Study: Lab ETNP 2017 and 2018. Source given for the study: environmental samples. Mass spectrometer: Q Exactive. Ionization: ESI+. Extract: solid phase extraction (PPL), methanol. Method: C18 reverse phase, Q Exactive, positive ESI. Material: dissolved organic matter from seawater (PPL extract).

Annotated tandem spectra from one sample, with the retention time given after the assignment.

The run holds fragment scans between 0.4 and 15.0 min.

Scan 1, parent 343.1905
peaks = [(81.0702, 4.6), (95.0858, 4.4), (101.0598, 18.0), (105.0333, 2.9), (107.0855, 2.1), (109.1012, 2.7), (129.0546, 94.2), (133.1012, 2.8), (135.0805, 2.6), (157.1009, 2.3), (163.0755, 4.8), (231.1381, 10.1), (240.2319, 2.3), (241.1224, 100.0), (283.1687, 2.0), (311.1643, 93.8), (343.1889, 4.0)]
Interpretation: Ion formula C21H27O4+; adduct and structure open. (p = 1.00). RT 10.52 min.
Peak formulas, by exact mass: 81.0702 = C6H9+ | 95.0858 = C7H11+ | 101.0598 = C5H9O2+ | 129.0546 = C6H9O3+ | 163.0755 = C10H11O2+ | 231.1381 = C15H19O2+ | 241.1224 = C16H17O2+ | 311.1643 = C20H23O3+ (loss of CH4O) | 343.1889 = precursor

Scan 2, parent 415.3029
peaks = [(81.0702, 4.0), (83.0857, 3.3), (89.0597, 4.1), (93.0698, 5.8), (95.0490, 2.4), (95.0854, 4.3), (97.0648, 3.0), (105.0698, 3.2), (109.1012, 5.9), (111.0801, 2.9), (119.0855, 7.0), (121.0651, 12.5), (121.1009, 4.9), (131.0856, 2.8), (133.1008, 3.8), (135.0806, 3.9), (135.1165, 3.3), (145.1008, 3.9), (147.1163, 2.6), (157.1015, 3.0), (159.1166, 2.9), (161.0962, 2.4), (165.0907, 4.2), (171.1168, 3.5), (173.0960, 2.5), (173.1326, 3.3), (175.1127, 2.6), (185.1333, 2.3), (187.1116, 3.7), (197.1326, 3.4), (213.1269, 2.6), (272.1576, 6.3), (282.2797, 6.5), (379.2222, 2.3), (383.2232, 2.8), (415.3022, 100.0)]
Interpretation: C21H44NaO6+; most likely C21H44O6 as [M+Na]+. No structure assigned. Class: Organooxygen compounds. This ion alone may not settle the call. (p = 0.90). RT 10.69 min.
Peak formulas, by exact mass: 81.0702 = C6H9+ | 83.0857 = C6H11+ | 93.0698 = C7H9+ | 95.0490 = C6H7O+ | 95.0854 = C7H11+ | 97.0648 = C6H9O+ | 105.0698 = C8H9+ | 109.1012 = C8H13+ | 111.0801 = C7H11O+ | 119.0855 = C9H11+ | 121.0651 = C8H9O+ | 121.1009 = C9H13+ | 131.0856 = C10H11+ | 133.1008 = C10H13+ | 135.0806 = C9H11O+ | 135.1165 = C10H15+ | 145.1008 = C11H13+ | 147.1163 = C11H15+ | 157.1015 = C12H13+ | 159.1166 = C12H15+ | 161.0962 = C11H13O+ | 165.0907 = C10H13O2+ | 171.1168 = C13H15+ | 173.1326 = C13H17+ | 175.1127 = C12H15O+ | 185.1333 = C14H17+ | 415.3022 = precursor

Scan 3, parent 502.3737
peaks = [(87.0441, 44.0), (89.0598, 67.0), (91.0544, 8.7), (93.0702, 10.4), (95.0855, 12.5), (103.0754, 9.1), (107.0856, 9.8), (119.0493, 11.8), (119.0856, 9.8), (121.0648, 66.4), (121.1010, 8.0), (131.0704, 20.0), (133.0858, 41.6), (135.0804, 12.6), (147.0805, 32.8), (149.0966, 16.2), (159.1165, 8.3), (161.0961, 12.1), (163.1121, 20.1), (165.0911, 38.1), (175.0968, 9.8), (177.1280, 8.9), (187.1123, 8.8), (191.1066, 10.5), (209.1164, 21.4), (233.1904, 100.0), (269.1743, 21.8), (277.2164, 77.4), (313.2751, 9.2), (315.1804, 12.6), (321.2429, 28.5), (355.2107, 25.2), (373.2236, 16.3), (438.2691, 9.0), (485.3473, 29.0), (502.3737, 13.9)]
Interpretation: C27H52NO7+; most likely C27H48O7 as [M+NH4]+. No structure assigned. Class: Benzene and substituted derivatives. (p = 0.99). RT 10.59 min.
Peak formulas, by exact mass: 87.0441 = C4H7O2+ | 91.0544 = C7H7+ | 93.0702 = C7H9+ | 95.0855 = C7H11+ | 103.0754 = C5H11O2+ | 107.0856 = C8H11+ | 119.0493 = C8H7O+ | 119.0856 = C9H11+ | 121.0648 = C8H9O+ | 121.1010 = C9H13+ | 131.0704 = C6H11O3+ | 135.0804 = C9H11O+ | 147.0805 = C10H11O+ | 149.0966 = C10H13O+ | 159.1165 = C12H15+ | 161.0961 = C11H13O+ | 163.1121 = C11H15O+ | 165.0911 = C10H13O2+ | 175.0968 = C8H15O4+ | 177.1280 = C12H17O+ | 187.1123 = C13H15O+ | 191.1066 = C12H15O2+ | 209.1164 = C12H17O3+ | 233.1904 = C16H25O+ | 269.1743 = C15H25O4+ | 315.1804 = C16H27O6+ | 485.3473 = C27H49O7+ (loss of NH3) | 502.3737 = precursor

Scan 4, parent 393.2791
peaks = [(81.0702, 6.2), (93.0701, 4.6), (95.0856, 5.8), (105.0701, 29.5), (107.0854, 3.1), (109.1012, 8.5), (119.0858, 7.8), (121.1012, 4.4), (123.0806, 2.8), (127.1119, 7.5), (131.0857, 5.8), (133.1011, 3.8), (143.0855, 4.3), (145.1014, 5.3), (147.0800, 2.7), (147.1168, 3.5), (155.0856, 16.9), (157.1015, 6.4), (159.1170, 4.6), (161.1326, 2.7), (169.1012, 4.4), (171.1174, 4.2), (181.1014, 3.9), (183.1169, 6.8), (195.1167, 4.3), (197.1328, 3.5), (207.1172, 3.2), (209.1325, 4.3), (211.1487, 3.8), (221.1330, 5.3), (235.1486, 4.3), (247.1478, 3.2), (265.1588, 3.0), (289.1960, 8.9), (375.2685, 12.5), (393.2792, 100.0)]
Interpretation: Ion formula C27H37O2+; adduct and structure open. Class: Steroids and steroid derivatives. (p = 1.00). RT 11.27 min.
Peak formulas, by exact mass: 81.0702 = C6H9+ | 93.0701 = C7H9+ | 95.0856 = C7H11+ | 105.0701 = C8H9+ | 107.0854 = C8H11+ | 109.1012 = C8H13+ | 119.0858 = C9H11+ | 121.1012 = C9H13+ | 123.0806 = C8H11O+ | 127.1119 = C8H15O+ | 131.0857 = C10H11+ | 133.1011 = C10H13+ | 143.0855 = C11H11+ | 145.1014 = C11H13+ | 147.0800 = C10H11O+ | 147.1168 = C11H15+ | 155.0856 = C12H11+ | 157.1015 = C12H13+ | 159.1170 = C12H15+ | 161.1326 = C12H17+ | 169.1012 = C13H13+ | 171.1174 = C13H15+ | 181.1014 = C14H13+ | 183.1169 = C14H15+ | 195.1167 = C15H15+ | 197.1328 = C15H17+ | 207.1172 = C16H15+ | 209.1325 = C16H17+ | 211.1487 = C16H19+ | 221.1330 = C17H17+ | 235.1486 = C18H19+ | 247.1478 = C19H19+ | 265.1588 = C19H21O+ | 289.1960 = C22H25+ | 375.2685 = C27H35O+ (loss of H2O) | 393.2792 = precursor

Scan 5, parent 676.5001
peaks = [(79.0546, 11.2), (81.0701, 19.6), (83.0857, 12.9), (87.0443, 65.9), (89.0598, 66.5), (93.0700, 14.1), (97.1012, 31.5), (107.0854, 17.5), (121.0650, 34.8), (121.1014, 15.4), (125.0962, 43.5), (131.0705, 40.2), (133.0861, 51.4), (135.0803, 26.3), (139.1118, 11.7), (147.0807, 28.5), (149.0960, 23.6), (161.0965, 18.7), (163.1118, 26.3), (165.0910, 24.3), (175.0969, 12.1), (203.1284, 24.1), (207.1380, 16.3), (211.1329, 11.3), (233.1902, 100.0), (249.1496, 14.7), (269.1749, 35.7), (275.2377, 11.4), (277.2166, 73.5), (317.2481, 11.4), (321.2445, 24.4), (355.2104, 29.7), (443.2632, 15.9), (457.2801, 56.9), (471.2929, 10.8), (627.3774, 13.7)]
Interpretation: Ion formula C36H70NO10+; adduct and structure open. (p = 0.99). RT 10.98 min.
Peak formulas, by exact mass: 79.0546 = C6H7+ | 81.0701 = C6H9+ | 83.0857 = C6H11+ | 87.0443 = C4H7O2+ | 93.0700 = C7H9+ | 97.1012 = C7H13+ | 107.0854 = C8H11+ | 121.0650 = C8H9O+ | 121.1014 = C9H13+ | 125.0962 = C8H13O+ | 131.0705 = C6H11O3+ | 135.0803 = C9H11O+ | 139.1118 = C9H15O+ | 147.0807 = C10H11O+ | 149.0960 = C10H13O+ | 161.0965 = C11H13O+ | 163.1118 = C11H15O+ | 165.0910 = C10H13O2+ | 175.0969 = C8H15O4+ | 203.1284 = C10H19O4+ | 207.1380 = C13H19O2+ | 211.1329 = C12H19O3+ | 233.1902 = C16H25O+ | 269.1749 = C15H25O4+ | 275.2377 = C19H31O+ | 277.2166 = C18H29O2+ | 317.2481 = C21H33O2+ | 321.2445 = C23H31N+•

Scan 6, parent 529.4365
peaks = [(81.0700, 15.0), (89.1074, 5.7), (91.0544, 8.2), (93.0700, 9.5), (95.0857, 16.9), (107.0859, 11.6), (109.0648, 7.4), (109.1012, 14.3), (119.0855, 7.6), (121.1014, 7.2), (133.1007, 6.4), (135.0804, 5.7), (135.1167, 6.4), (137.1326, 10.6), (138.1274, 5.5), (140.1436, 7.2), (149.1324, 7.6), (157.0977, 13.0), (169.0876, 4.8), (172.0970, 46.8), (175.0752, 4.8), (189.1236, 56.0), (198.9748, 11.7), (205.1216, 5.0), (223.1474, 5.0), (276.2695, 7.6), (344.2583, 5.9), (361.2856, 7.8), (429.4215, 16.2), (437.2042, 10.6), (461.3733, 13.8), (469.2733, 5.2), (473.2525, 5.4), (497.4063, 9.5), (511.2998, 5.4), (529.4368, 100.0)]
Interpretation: C33H57N2O3+; most likely C33H56N2O3 as [M+H]+. No structure assigned. Class: Prenol lipids. (p = 0.94). RT 10.57 min.
Peak formulas, by exact mass: 81.0700 = C6H9+ | 89.1074 = C4H13N2+ | 91.0544 = C7H7+ | 93.0700 = C7H9+ | 95.0857 = C7H11+ | 107.0859 = C8H11+ | 109.0648 = C7H9O+ | 109.1012 = C8H13+ | 119.0855 = C9H11+ | 121.1014 = C9H13+ | 133.1007 = C10H13+ | 135.0804 = C9H11O+ | 135.1167 = C10H15+ | 137.1326 = C10H17+ | 138.1274 = C9H16N+ | 140.1436 = C9H18N+ | 149.1324 = C11H17+ | 157.0977 = C7H13N2O2+ | 172.0970 = C8H14NO3+ | 175.0752 = C11H11O2+ | 189.1236 = C8H17N2O3+ | 205.1216 = C13H17O2+ | 223.1474 = C17H19+ | 276.2695 = C19H34N+ | 344.2583 = C22H34NO2+ | 361.2856 = C22H37N2O2+ | 429.4215 = C29H53N2+ | 461.3733 = C28H49N2O3+ (loss of C5H8) | 529.4368 = precursor

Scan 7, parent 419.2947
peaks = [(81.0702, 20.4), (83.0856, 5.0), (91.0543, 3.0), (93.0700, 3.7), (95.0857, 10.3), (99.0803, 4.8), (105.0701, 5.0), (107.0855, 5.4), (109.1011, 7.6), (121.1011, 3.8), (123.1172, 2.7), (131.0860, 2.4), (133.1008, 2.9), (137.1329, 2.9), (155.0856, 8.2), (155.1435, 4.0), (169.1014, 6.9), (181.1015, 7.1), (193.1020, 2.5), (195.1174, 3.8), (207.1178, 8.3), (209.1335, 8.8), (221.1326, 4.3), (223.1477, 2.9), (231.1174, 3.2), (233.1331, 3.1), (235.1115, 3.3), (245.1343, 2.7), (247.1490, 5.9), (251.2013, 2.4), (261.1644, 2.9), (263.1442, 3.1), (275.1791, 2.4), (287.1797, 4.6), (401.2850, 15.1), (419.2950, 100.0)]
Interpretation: Ion formula C29H39O2+; adduct and structure open. (p = 0.91). RT 11.46 min.
Peak formulas, by exact mass: 81.0702 = C6H9+ | 83.0856 = C6H11+ | 91.0543 = C7H7+ | 93.0700 = C7H9+ | 95.0857 = C7H11+ | 99.0803 = C6H11O+ | 105.0701 = C8H9+ | 107.0855 = C8H11+ | 109.1011 = C8H13+ | 121.1011 = C9H13+ | 123.1172 = C9H15+ | 131.0860 = C10H11+ | 133.1008 = C10H13+ | 137.1329 = C10H17+ | 155.0856 = C12H11+ | 155.1435 = C10H19O+ | 169.1014 = C13H13+ | 181.1015 = C14H13+ | 193.1020 = C15H13+ | 195.1174 = C15H15+ | 207.1178 = C16H15+ | 209.1335 = C16H17+ | 221.1326 = C17H17+ | 223.1477 = C17H19+ | 231.1174 = C18H15+ | 233.1331 = C18H17+ | 235.1115 = C17H15O+ | 247.1490 = C19H19+ | 251.2013 = C16H27O2+ | 261.1644 = C20H21+ | 275.1791 = C21H23+ | 287.1797 = C22H23+ | 401.2850 = C29H37O+ (loss of H2O) | 419.2950 = precursor

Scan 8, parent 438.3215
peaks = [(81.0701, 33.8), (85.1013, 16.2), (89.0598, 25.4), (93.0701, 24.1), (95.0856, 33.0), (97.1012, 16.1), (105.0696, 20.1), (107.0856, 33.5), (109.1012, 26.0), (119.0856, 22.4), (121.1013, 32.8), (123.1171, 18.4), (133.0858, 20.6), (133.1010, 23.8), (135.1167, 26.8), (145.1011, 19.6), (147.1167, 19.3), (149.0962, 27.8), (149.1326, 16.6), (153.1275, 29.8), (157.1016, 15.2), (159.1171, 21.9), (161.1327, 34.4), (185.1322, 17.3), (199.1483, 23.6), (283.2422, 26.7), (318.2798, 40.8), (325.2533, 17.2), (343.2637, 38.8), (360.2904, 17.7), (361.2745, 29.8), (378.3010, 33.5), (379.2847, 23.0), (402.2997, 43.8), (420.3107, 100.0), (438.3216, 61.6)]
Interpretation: Ion formula C25H44NO5+; adduct and structure open. (p = 0.99). RT 10.82 min.
Peak formulas, by exact mass: 81.0701 = C6H9+ | 85.1013 = C6H13+ | 93.0701 = C7H9+ | 95.0856 = C7H11+ | 97.1012 = C7H13+ | 105.0696 = C8H9+ | 107.0856 = C8H11+ | 109.1012 = C8H13+ | 119.0856 = C9H11+ | 121.1013 = C9H13+ | 123.1171 = C9H15+ | 133.1010 = C10H13+ | 135.1167 = C10H15+ | 145.1011 = C11H13+ | 147.1167 = C11H15+ | 149.0962 = C10H13O+ | 149.1326 = C11H17+ | 153.1275 = C10H17O+ | 157.1016 = C12H13+ | 159.1171 = C12H15+ | 161.1327 = C12H17+ | 185.1322 = C14H17+ | 199.1483 = C15H19+ | 318.2798 = C21H36NO+ | 325.2533 = C23H33O+ | 343.2637 = C23H35O2+ (loss of C2H9NO3) | 360.2904 = C23H38NO2+ (loss of C2H6O3) | 361.2745 = C23H37O3+ (loss of C2H7NO2) | 378.3010 = C23H40NO3+ (loss of C2H4O2) | 379.2847 = C23H39O4+ (loss of C2H5NO) | 402.2997 = C25H40NO3+ (loss of 2 H2O) | 420.3107 = C25H42NO4+ (loss of H2O) | 438.3216 = precursor

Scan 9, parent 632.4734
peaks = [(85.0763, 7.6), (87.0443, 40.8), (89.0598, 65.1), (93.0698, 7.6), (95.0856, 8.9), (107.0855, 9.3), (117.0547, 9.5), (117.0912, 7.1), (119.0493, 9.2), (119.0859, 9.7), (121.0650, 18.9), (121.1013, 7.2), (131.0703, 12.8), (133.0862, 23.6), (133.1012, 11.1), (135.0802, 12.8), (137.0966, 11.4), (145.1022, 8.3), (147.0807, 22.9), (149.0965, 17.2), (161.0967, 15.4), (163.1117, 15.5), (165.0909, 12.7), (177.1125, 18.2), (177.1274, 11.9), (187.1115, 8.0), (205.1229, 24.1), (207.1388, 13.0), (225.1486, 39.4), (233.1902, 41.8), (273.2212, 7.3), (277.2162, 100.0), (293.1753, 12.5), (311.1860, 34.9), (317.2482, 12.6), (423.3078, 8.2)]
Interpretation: C34H66NO9+; most likely C34H62O9 as [M+NH4]+. No structure assigned. (p = 0.96). RT 11.02 min.
Peak formulas, by exact mass: 87.0443 = C4H7O2+ | 93.0698 = C7H9+ | 95.0856 = C7H11+ | 107.0855 = C8H11+ | 117.0547 = C5H9O3+ | 117.0912 = C6H13O2+ | 119.0493 = C8H7O+ | 119.0859 = C9H11+ | 121.0650 = C8H9O+ | 121.1013 = C9H13+ | 131.0703 = C6H11O3+ | 133.1012 = C10H13+ | 135.0802 = C9H11O+ | 137.0966 = C9H13O+ | 145.1022 = C11H13+ | 147.0807 = C10H11O+ | 149.0965 = C10H13O+ | 161.0967 = C11H13O+ | 163.1117 = C11H15O+ | 165.0909 = C10H13O2+ | 177.1274 = C12H17O+ | 187.1115 = C13H15O+ | 205.1229 = C13H17O2+ | 207.1388 = C13H19O2+ | 225.1486 = C13H21O3+ | 233.1902 = C16H25O+ | 273.2212 = C19H29O+ | 277.2162 = C18H29O2+ | 293.1753 = C17H25O4+ | 311.1860 = C17H27O5+ | 317.2482 = C21H33O2+

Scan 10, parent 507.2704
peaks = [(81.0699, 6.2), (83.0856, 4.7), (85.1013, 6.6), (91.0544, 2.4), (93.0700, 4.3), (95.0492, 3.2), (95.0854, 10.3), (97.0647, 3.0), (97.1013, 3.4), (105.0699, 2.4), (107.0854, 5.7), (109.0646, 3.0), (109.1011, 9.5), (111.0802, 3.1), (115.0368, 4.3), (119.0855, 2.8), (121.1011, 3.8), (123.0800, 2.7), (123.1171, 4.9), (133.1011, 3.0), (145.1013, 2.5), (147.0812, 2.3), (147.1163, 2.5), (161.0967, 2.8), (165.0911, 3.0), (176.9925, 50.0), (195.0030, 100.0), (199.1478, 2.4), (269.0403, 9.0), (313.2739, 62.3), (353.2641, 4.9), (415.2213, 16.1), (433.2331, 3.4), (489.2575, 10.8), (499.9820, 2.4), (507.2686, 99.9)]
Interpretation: [M+Na]+ of LPG 16:0, C22H45O9P. (p = 0.91). RT 10.53 min.
Peak formulas, by exact mass: 81.0699 = C6H9+ | 83.0856 = C6H11+ | 85.1013 = C6H13+ | 93.0700 = C7H9+ | 95.0854 = C7H11+ | 107.0854 = C8H11+ | 109.1011 = C8H13+ | 115.0368 = C3H8NaO3+ | 123.1171 = C9H15+ | 176.9925 = C3H7NaO5P+ | 195.0030 = C3H9NaO6P+ | 269.0403 = C6H15NaO8P+ | 313.2739 = C19H37O3+ | 415.2213 = C19H37NaO6P+ (loss of C3H8O3) | 489.2575 = C22H43NaO8P+ (loss of H2O) | 507.2686 = precursor

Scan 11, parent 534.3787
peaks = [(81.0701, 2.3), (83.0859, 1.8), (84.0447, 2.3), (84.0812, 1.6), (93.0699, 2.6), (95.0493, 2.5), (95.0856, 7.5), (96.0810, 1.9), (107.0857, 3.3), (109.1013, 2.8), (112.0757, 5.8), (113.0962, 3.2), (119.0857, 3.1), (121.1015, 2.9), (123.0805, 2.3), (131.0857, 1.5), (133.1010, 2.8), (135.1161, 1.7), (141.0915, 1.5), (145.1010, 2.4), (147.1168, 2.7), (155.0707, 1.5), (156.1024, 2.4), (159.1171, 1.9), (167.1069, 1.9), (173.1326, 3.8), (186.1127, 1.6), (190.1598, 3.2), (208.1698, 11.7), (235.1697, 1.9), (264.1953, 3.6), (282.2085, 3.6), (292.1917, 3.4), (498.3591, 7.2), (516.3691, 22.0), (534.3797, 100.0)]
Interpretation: Ion formula C31H52NO6+; adduct and structure open. (p = 0.97). RT 10.96 min.
Peak formulas, by exact mass: 81.0701 = C6H9+ | 83.0859 = C6H11+ | 84.0447 = C4H6NO+ | 84.0812 = C5H10N+ | 93.0699 = C7H9+ | 95.0493 = C6H7O+ | 95.0856 = C7H11+ | 96.0810 = C6H10N+ | 107.0857 = C8H11+ | 109.1013 = C8H13+ | 112.0757 = C6H10NO+ | 113.0962 = C7H13O+ | 119.0857 = C9H11+ | 121.1015 = C9H13+ | 123.0805 = C8H11O+ | 131.0857 = C10H11+ | 133.1010 = C10H13+ | 135.1161 = C10H15+ | 141.0915 = C8H13O2+ | 145.1010 = C11H13+ | 147.1168 = C11H15+ | 155.0707 = C8H11O3+ | 156.1024 = C8H14NO2+ | 159.1171 = C12H15+ | 167.1069 = C10H15O2+ | 173.1326 = C13H17+ | 186.1127 = C9H16NO3+ | 190.1598 = C13H20N+ | 208.1698 = C13H22NO+ | 235.1697 = C15H23O2+ | 264.1953 = C16H26NO2+ | 292.1917 = C17H26NO3+ | 498.3591 = C31H48NO4+ (loss of 2 H2O) | 516.3691 = C31H50NO5+ (loss of H2O) | 534.3797 = precursor

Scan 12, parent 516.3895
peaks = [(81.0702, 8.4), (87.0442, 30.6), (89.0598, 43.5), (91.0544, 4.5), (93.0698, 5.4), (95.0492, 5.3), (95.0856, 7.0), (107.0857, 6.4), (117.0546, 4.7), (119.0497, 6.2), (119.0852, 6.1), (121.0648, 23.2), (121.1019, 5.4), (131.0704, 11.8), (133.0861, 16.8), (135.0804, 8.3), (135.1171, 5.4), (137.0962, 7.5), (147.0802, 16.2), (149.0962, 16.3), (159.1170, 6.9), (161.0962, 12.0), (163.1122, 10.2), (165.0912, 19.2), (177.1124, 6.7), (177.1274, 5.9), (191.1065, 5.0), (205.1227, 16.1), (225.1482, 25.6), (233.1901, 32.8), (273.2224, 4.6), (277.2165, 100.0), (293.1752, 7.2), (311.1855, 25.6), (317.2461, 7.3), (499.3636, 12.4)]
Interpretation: Tentative composition C28H54NO7+. (p = 0.88). RT 10.78 min.
Peak formulas, by exact mass: 81.0702 = C6H9+ | 87.0442 = C4H7O2+ | 91.0544 = C7H7+ | 93.0698 = C7H9+ | 95.0492 = C6H7O+ | 95.0856 = C7H11+ | 107.0857 = C8H11+ | 117.0546 = C5H9O3+ | 119.0497 = C8H7O+ | 119.0852 = C9H11+ | 121.0648 = C8H9O+ | 121.1019 = C9H13+ | 131.0704 = C6H11O3+ | 135.0804 = C9H11O+ | 135.1171 = C10H15+ | 137.0962 = C9H13O+ | 147.0802 = C10H11O+ | 149.0962 = C10H13O+ | 159.1170 = C12H15+ | 161.0962 = C11H13O+ | 163.1122 = C11H15O+ | 165.0912 = C10H13O2+ | 177.1274 = C12H17O+ | 191.1065 = C12H15O2+ | 205.1227 = C13H17O2+ | 225.1482 = C13H21O3+ | 233.1901 = C16H25O+ | 273.2224 = C19H29O+ | 277.2165 = C18H29O2+ | 499.3636 = C28H51O7+ (loss of NH3)

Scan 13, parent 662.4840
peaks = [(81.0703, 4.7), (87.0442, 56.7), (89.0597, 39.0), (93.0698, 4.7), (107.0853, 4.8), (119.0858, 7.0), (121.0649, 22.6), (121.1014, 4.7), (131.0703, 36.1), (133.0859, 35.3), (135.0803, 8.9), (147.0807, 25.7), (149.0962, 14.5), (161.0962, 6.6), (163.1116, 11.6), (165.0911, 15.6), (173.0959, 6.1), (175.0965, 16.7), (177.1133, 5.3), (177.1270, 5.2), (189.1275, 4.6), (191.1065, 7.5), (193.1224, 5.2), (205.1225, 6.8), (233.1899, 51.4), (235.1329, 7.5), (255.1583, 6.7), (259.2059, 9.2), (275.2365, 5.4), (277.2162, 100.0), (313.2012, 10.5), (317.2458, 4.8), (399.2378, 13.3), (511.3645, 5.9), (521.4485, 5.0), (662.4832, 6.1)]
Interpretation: C35H68NO10+; most likely C35H64O10 as [M+NH4]+. No structure assigned. (p = 0.95). RT 10.84 min.
Peak formulas, by exact mass: 81.0703 = C6H9+ | 87.0442 = C4H7O2+ | 93.0698 = C7H9+ | 107.0853 = C8H11+ | 119.0858 = C9H11+ | 121.0649 = C8H9O+ | 121.1014 = C9H13+ | 131.0703 = C6H11O3+ | 135.0803 = C9H11O+ | 147.0807 = C10H11O+ | 149.0962 = C10H13O+ | 161.0962 = C11H13O+ | 163.1116 = C11H15O+ | 165.0911 = C10H13O2+ | 173.0959 = C12H13O+ | 175.0965 = C8H15O4+ | 177.1270 = C12H17O+ | 189.1275 = C13H17O+ | 191.1065 = C12H15O2+ | 193.1224 = C12H17O2+ | 205.1225 = C13H17O2+ | 233.1899 = C16H25O+ | 235.1329 = C14H19O3+ | 255.1583 = C14H23O4+ | 259.2059 = C18H27O+ | 275.2365 = C19H31O+ | 277.2162 = C18H29O2+ | 313.2012 = C17H29O5+ | 662.4832 = precursor

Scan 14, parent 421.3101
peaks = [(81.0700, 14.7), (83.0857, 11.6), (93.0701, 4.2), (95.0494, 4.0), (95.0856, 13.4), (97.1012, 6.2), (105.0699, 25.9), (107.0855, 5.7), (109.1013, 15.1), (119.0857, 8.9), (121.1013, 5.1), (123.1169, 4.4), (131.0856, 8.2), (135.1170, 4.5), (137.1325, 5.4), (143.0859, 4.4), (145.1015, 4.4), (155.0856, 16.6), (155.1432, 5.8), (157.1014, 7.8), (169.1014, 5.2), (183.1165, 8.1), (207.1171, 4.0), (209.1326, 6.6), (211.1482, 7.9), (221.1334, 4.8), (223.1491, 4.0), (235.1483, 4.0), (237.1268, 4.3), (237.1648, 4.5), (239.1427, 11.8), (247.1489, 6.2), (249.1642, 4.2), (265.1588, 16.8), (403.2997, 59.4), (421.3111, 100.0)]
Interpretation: Ion formula C29H41O2+; adduct and structure open. (p = 0.99). RT 11.56 min.
Peak formulas, by exact mass: 81.0700 = C6H9+ | 83.0857 = C6H11+ | 93.0701 = C7H9+ | 95.0494 = C6H7O+ | 95.0856 = C7H11+ | 97.1012 = C7H13+ | 105.0699 = C8H9+ | 107.0855 = C8H11+ | 109.1013 = C8H13+ | 119.0857 = C9H11+ | 121.1013 = C9H13+ | 123.1169 = C9H15+ | 131.0856 = C10H11+ | 135.1170 = C10H15+ | 137.1325 = C10H17+ | 143.0859 = C11H11+ | 145.1015 = C11H13+ | 155.0856 = C12H11+ | 155.1432 = C10H19O+ | 157.1014 = C12H13+ | 169.1014 = C13H13+ | 183.1165 = C14H15+ | 207.1171 = C16H15+ | 209.1326 = C16H17+ | 211.1482 = C16H19+ | 221.1334 = C17H17+ | 223.1491 = C17H19+ | 235.1483 = C18H19+ | 237.1268 = C17H17O+ | 237.1648 = C18H21+ | 239.1427 = C17H19O+ | 247.1489 = C19H19+ | 249.1642 = C19H21+ | 265.1588 = C19H21O+ | 403.2997 = C29H39O+ (loss of H2O) | 421.3111 = precursor

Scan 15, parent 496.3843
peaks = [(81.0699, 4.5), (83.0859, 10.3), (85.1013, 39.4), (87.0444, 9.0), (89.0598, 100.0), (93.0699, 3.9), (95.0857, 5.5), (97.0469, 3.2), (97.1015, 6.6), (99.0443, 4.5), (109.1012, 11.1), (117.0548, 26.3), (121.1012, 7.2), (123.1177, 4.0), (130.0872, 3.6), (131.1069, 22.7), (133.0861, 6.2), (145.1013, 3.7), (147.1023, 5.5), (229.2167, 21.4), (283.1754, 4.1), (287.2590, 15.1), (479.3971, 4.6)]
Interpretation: C25H54NO8+; most likely C25H50O8 as [M+NH4]+. No structure assigned. (p = 0.94). RT 11.16 min.
Peak formulas, by exact mass: 81.0699 = C6H9+ | 83.0859 = C6H11+ | 85.1013 = C6H13+ | 87.0444 = C4H7O2+ | 89.0598 = C4H9O2+ | 95.0857 = C7H11+ | 97.1015 = C7H13+ | 99.0443 = C5H7O2+ | 109.1012 = C8H13+ | 117.0548 = C5H9O3+ | 121.1012 = C9H13+ | 131.1069 = C7H15O2+ | 133.0861 = C6H13O3+ | 147.1023 = C7H15O3+ | 229.2167 = C14H29O2+ | 283.1754 = C12H27O7+ | 287.2590 = C17H35O3+

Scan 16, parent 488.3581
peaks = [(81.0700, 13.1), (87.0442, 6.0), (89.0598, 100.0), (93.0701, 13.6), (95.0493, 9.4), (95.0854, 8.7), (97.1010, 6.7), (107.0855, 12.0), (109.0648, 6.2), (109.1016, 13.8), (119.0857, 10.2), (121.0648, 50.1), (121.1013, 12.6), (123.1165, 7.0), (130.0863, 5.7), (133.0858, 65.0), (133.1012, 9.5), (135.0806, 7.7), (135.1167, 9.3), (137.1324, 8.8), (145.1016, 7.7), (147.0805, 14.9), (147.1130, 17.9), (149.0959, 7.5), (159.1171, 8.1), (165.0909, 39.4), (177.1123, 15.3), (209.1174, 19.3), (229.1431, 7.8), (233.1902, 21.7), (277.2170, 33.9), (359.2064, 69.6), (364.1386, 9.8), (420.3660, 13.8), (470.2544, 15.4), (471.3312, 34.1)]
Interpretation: Ion formula C26H50NO7+; adduct and structure open. Class: Benzene and substituted derivatives. (p = 1.00). RT 10.46 min.
Peak formulas, by exact mass: 81.0700 = C6H9+ | 87.0442 = C4H7O2+ | 93.0701 = C7H9+ | 95.0493 = C6H7O+ | 95.0854 = C7H11+ | 97.1010 = C7H13+ | 107.0855 = C8H11+ | 109.0648 = C7H9O+ | 109.1016 = C8H13+ | 119.0857 = C9H11+ | 121.0648 = C8H9O+ | 121.1013 = C9H13+ | 123.1165 = C9H15+ | 133.1012 = C10H13+ | 135.0806 = C9H11O+ | 135.1167 = C10H15+ | 137.1324 = C10H17+ | 145.1016 = C11H13+ | 147.0805 = C10H11O+ | 149.0959 = C10H13O+ | 159.1171 = C12H15+ | 165.0909 = C10H13O2+ | 209.1174 = C12H17O3+ | 229.1431 = C12H21O4+ | 233.1902 = C16H25O+ | 359.2064 = C18H31O7+ | 471.3312 = C26H47O7+ (loss of NH3)

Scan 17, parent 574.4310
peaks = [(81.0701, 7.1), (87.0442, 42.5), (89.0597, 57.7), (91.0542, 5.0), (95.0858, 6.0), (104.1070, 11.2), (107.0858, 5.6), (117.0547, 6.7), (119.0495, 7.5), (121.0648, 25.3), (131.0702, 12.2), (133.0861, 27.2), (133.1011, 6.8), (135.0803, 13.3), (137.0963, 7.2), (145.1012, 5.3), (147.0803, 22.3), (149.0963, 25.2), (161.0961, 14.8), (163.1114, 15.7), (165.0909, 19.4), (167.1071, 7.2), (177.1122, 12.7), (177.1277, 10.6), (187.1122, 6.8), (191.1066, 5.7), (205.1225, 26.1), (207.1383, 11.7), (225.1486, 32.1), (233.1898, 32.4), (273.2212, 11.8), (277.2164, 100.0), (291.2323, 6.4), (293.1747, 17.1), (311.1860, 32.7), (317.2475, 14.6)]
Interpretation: C31H60NO8+; most likely C31H56O8 as [M+NH4]+. No structure assigned. (p = 0.97). RT 10.90 min.
Peak formulas, by exact mass: 81.0701 = C6H9+ | 87.0442 = C4H7O2+ | 91.0542 = C7H7+ | 95.0858 = C7H11+ | 107.0858 = C8H11+ | 117.0547 = C5H9O3+ | 119.0495 = C8H7O+ | 121.0648 = C8H9O+ | 131.0702 = C6H11O3+ | 133.1011 = C10H13+ | 135.0803 = C9H11O+ | 137.0963 = C9H13O+ | 145.1012 = C11H13+ | 147.0803 = C10H11O+ | 149.0963 = C10H13O+ | 161.0961 = C11H13O+ | 163.1114 = C11H15O+ | 165.0909 = C10H13O2+ | 167.1071 = C10H15O2+ | 177.1277 = C12H17O+ | 187.1122 = C13H15O+ | 191.1066 = C12H15O2+ | 205.1225 = C13H17O2+ | 207.1383 = C13H19O2+ | 225.1486 = C13H21O3+ | 233.1898 = C16H25O+ | 273.2212 = C19H29O+ | 277.2164 = C18H29O2+ | 291.2323 = C19H31O2+ | 293.1747 = C17H25O4+ | 311.1860 = C17H27O5+
